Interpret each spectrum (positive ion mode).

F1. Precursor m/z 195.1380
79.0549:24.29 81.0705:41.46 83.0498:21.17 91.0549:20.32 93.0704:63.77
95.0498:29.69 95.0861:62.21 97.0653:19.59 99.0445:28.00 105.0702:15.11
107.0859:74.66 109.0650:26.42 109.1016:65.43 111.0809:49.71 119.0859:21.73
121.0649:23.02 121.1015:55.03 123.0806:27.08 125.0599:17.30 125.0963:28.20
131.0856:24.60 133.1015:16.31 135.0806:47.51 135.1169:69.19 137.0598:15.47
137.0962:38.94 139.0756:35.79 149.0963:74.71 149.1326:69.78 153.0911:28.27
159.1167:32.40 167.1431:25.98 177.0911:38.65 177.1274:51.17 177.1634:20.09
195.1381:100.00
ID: Fragments: 149.1326 C11H17+, 135.1169 C10H15+, 109.1016 C8H13+, 107.0859 C8H11+. Ion formula C12H19O2+; adduct and structure open. Confidence 1.00. RT 8.4 min.

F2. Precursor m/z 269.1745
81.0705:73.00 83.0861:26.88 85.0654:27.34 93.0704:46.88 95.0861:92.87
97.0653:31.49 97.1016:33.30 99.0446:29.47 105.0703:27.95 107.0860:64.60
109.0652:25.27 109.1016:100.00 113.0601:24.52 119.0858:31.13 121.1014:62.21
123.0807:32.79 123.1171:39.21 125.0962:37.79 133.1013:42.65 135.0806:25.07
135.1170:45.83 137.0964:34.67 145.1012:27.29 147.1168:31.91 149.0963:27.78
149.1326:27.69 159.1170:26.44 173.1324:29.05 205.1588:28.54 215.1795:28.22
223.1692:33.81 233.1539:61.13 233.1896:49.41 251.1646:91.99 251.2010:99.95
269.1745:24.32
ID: Assigned ions: 251.1646 C15H23O3+, 233.1539 C15H21O2+, 109.1016 C8H13+, 107.0860 C8H11+, 95.0861 C7H11+, 81.0705 C6H9+. Ion formula C15H25O4+; adduct and structure open. Confidence 0.98. RT 8.4 min.

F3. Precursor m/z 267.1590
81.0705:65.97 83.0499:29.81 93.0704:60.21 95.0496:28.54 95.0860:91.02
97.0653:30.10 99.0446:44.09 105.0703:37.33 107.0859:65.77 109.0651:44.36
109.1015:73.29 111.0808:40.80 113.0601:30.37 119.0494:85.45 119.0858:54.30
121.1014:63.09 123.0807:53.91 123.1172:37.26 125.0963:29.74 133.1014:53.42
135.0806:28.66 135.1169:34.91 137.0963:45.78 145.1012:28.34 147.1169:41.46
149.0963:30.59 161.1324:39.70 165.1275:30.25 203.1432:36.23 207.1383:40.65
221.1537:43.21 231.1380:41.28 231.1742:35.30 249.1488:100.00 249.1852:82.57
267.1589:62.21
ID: Fragments: 249.1488 C15H21O3+, 119.0494 C8H7O+, 109.1015 C8H13+, 95.0860 C7H11+. Ion formula C15H23O4+; adduct and structure open. Confidence 1.00. RT 8.4 min.
Ranked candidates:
  0.12 Dihydroartemisinin, CC1CCC2C(C)C(O)OC3OC4(C)CCC1C32OO4 as [M+H-H2O]+
  0.04 Deoxyartemisinin, CC1CCC2C(C)C(=O)OC3OC4(C)CCC1C32O4 as [M+H]+
  0.84 something else

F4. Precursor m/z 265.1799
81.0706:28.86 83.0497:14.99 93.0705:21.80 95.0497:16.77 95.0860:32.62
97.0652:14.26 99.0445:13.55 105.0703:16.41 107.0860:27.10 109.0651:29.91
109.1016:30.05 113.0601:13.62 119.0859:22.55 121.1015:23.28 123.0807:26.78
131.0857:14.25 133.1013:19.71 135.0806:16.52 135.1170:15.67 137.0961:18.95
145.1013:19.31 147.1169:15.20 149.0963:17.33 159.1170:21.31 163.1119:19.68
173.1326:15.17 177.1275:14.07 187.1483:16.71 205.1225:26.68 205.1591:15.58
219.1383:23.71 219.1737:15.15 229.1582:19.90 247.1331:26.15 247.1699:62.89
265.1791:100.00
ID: Assigned ions: 247.1699 C16H23O2+, 95.0860 C7H11+. Level 3: related to the [M+H]+ ion of a known compound, CC1=C(CCC(C)CC(=O)O)C2(C)CCCC(C)(C)C2C(=O)C1, with -C4H8 (-56.0626 Da). Likely C16H24O3, observed as [M+H]+. The scaffold is a hypothesis. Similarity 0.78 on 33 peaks. RT 8.4 min.

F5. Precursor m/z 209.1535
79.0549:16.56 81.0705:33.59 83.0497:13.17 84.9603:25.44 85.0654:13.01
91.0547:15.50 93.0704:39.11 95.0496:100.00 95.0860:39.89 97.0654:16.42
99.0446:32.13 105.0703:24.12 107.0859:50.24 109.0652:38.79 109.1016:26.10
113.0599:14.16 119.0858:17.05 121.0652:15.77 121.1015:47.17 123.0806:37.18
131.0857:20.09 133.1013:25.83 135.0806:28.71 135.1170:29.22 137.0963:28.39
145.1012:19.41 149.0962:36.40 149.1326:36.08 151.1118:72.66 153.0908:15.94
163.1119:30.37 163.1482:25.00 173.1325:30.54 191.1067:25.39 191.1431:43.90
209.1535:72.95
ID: Main product ions: 191.1431 C13H19O+, 151.1118 C10H15O+, 107.0859 C8H11+, 95.0860 C7H11+, 95.0496 C6H7O+, 93.0704 C7H9+. Ion formula C13H21O2+; adduct and structure open. Confidence 1.00. RT 8.3 min.

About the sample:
Organism listed for the study: Lingulodinium
Acquired on: Q Exactive
Study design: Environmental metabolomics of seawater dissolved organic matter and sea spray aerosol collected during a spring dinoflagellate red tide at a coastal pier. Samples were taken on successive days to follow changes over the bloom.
Method: positive mode
Material: sea spray aerosol (PPL extracted)
Setting: coastal pier, red tide bloom
Project: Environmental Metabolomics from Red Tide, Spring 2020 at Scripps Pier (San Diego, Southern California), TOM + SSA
